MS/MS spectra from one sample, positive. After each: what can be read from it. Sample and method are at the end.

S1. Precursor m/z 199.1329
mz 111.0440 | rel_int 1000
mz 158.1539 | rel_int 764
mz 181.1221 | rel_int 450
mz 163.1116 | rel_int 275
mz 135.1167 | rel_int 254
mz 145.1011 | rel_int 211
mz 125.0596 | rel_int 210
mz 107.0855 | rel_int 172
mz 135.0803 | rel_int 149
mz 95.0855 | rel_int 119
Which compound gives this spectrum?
Ion C11H19O3+, likely [M+H]+ of C11H18O3; structure open. (p = 0.95). Observed at 8.1 min.
Annotated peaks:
- m/z 95.0855 C7H11+
- m/z 107.0855 C8H11+ (loss of C3H8O3)
- m/z 111.0440 C6H7O2+ (loss of C5H12O)
- m/z 125.0596 C7H9O2+ (loss of C4H10O)
- m/z 135.1167 C10H15+ (loss of CH2O2 + H2O)
- m/z 163.1116 C11H15O+ (loss of 2 H2O)
- m/z 181.1221 C11H17O2+ (loss of H2O)

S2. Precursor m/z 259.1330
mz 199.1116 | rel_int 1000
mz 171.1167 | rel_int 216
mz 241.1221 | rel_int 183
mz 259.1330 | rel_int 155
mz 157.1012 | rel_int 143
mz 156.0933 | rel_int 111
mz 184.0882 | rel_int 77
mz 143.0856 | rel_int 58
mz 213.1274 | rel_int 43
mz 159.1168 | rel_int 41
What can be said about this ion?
Ion formula C16H19O3+; adduct and structure open. (p = 1.00). Observed at 8.3 min.
Annotated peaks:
- m/z 143.0856 C11H11+
- m/z 156.0933 C12H12+•
- m/z 157.1012 C12H13+
- m/z 159.1168 C12H15+
- m/z 171.1167 C13H15+ (loss of C3H4O3)
- m/z 199.1116 C14H15O+ (loss of C2H4O2)
- m/z 213.1274 C15H17O+ (loss of CH2O2)
- m/z 241.1221 C16H17O2+ (loss of H2O)
- m/z 259.1330 C16H19O3+ (precursor)

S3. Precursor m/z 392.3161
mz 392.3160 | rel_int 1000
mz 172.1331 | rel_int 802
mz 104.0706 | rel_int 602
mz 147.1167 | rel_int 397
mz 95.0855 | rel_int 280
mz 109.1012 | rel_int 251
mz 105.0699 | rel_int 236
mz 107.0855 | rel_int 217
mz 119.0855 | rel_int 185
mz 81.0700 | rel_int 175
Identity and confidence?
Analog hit: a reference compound | CC(NCCCC(=O)O)C1CCC2C3CCC4CC(O)CCC4(C)C3CCC12C | [M+H]+ | delta -14.0157 | -CH2. That gives C24H41NO3 ([M+H]+). The link is tentative. Observed at 8.1 min.
Annotated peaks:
- m/z 81.0700 C6H9+
- m/z 95.0855 C7H11+
- m/z 104.0706 C4H10NO2+
- m/z 105.0699 C8H9+
- m/z 107.0855 C8H11+
- m/z 109.1012 C8H13+
- m/z 119.0855 C9H11+
- m/z 147.1167 C11H15+
- m/z 392.3160 C24H42NO3+ (precursor)

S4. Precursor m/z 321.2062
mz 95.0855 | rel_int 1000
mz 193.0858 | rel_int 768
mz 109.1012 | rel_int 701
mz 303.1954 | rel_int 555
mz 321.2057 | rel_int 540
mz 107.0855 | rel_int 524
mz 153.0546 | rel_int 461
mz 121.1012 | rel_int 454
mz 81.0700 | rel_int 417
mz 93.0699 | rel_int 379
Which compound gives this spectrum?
Ion C19H29O4+, likely [M+H]+ of C19H28O4; structure open. (p = 0.77). Observed at 8.2 min.
Annotated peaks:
- m/z 81.0700 C6H9+
- m/z 93.0699 C7H9+
- m/z 95.0855 C7H11+
- m/z 107.0855 C8H11+
- m/z 109.1012 C8H13+
- m/z 153.0546 C8H9O3+
- m/z 193.0858 C11H13O3+
- m/z 303.1954 C19H27O3+ (loss of H2O)
- m/z 321.2057 C19H29O4+ (precursor)

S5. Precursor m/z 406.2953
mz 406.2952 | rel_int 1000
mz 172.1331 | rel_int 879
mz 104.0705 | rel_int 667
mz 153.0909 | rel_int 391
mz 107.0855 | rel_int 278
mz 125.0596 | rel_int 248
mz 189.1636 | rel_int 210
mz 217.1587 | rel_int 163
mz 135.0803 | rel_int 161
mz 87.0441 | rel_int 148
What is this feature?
Ion formula C24H40NO4+; adduct and structure open. Likely class: Prenol lipids. (p = 0.97). Observed at 8.2 min.
Annotated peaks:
- m/z 87.0441 C4H7O2+
- m/z 104.0705 C4H10NO2+
- m/z 107.0855 C8H11+
- m/z 125.0596 C7H9O2+
- m/z 153.0909 C9H13O2+
- m/z 172.1331 C9H18NO2+
- m/z 189.1636 C14H21+
- m/z 217.1587 C15H21O+
- m/z 406.2952 C24H40NO4+ (precursor)

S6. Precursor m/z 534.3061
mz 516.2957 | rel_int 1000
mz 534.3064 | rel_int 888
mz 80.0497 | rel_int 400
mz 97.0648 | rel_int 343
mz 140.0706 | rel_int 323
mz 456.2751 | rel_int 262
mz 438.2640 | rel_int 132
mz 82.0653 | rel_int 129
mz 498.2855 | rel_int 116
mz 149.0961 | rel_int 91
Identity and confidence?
Ion C29H44NO8+, likely [M+H]+ of C29H43NO8; structure open. (p = 0.81). Observed at 8.1 min.
Annotated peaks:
- m/z 80.0497 C5H6N+
- m/z 82.0653 C5H8N+
- m/z 97.0648 C6H9O+
- m/z 140.0706 C7H10NO2+
- m/z 149.0961 C10H13O+
- m/z 438.2640 C27H36NO4+ (loss of C2H8O4)
- m/z 456.2751 C27H38NO5+ (loss of C2H6O3)
- m/z 498.2855 C29H40NO6+ (loss of 2 H2O)
- m/z 516.2957 C29H42NO7+ (loss of H2O)
- m/z 534.3064 C29H44NO8+ (precursor)

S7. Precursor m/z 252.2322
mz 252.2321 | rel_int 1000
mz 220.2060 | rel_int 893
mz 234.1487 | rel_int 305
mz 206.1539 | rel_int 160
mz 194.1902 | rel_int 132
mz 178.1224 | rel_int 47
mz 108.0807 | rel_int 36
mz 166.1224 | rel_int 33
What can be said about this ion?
Ion formula C16H30NO+; adduct and structure open. (p = 0.99). Observed at 8.2 min.
Annotated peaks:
- m/z 108.0807 C7H10N+
- m/z 194.1902 C13H24N+ (loss of C3H6O)
- m/z 220.2060 C15H26N+ (loss of CH4O)
- m/z 252.2321 C16H30NO+ (precursor)

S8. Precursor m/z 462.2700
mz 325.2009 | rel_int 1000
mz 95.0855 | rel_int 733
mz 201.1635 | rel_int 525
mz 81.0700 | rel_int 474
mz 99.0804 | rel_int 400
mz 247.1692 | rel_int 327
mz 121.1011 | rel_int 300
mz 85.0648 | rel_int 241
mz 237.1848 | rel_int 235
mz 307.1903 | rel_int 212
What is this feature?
Ion C22H40NO9+, likely [M+NH4]+ of C22H36O9; structure open. (p = 0.96). Observed at 8.1 min.
Annotated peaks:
- m/z 81.0700 C6H9+
- m/z 85.0648 C5H9O+
- m/z 95.0855 C7H11+
- m/z 99.0804 C6H11O+
- m/z 201.1635 C15H21+
- m/z 237.1848 C15H25O2+
- m/z 247.1692 C16H23O2+
- m/z 325.2009 C18H29O5+

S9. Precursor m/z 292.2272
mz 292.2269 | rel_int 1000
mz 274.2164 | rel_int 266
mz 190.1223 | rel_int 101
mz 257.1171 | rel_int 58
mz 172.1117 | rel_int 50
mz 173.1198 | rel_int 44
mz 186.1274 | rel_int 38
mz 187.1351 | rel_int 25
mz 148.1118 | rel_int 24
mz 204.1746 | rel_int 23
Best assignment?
Ion C18H30NO2+, likely [M+H]+ of C18H29NO2; structure open. (p = 0.96). Observed at 8.1 min.
Annotated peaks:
- m/z 148.1118 C10H14N+
- m/z 173.1198 C12H15N+•
- m/z 190.1223 C12H16NO+
- m/z 204.1746 C14H22N+ (loss of C4H8O2)
- m/z 274.2164 C18H28NO+ (loss of H2O)
- m/z 292.2269 C18H30NO2+ (precursor)

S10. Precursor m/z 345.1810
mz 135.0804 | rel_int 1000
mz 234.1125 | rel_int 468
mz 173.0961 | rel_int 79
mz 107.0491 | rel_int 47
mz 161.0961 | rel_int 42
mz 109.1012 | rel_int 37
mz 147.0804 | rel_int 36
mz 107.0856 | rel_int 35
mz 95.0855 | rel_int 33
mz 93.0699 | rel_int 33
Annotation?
Ion formula C19H25N2O4+; adduct and structure open. (p = 0.97). Observed at 8.2 min.
Annotated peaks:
- m/z 107.0491 C7H7O+
- m/z 161.0961 C11H13O+
- m/z 173.0961 C12H13O+
- m/z 234.1125 C13H16NO3+

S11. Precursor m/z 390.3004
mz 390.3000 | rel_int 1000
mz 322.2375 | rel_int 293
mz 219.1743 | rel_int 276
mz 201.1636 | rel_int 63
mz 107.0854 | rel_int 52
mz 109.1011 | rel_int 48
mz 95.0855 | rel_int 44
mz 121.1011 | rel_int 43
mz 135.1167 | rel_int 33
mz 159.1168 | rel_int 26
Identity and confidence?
Ion formula C24H40NO3+; adduct and structure open. (p = 0.93). Observed at 8.2 min.
Annotated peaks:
- m/z 95.0855 C7H11+
- m/z 107.0854 C8H11+
- m/z 109.1011 C8H13+
- m/z 135.1167 C10H15+
- m/z 159.1168 C12H15+
- m/z 201.1636 C15H21+
- m/z 219.1743 C15H23O+
- m/z 322.2375 C19H32NO3+ (loss of C5H8)
- m/z 390.3000 C24H40NO3+ (precursor)

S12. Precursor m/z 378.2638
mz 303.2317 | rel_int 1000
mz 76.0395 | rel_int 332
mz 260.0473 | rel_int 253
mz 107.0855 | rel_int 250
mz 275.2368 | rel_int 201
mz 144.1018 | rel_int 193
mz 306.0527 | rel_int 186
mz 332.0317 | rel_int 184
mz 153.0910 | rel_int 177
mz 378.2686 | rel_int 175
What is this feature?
Ion formula C22H36NO4+; adduct and structure open. (p = 0.99). Observed at 8.0 min.
Annotated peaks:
- m/z 76.0395 C2H6NO2+
- m/z 107.0855 C8H11+
- m/z 144.1018 C7H14NO2+
- m/z 153.0910 C9H13O2+
- m/z 275.2368 C19H31O+
- m/z 303.2317 C20H31O2+ (loss of C2H5NO2)

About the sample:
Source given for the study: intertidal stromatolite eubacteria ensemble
Acquired on: Q Exactive
Sample metadata: method: C18 reverse phase, positive ESI, Q Exactive; extract: methanol (100%); site: S7; material: pool water (dissolved organic matter); setting: stromatolite barrage pool
Dataset: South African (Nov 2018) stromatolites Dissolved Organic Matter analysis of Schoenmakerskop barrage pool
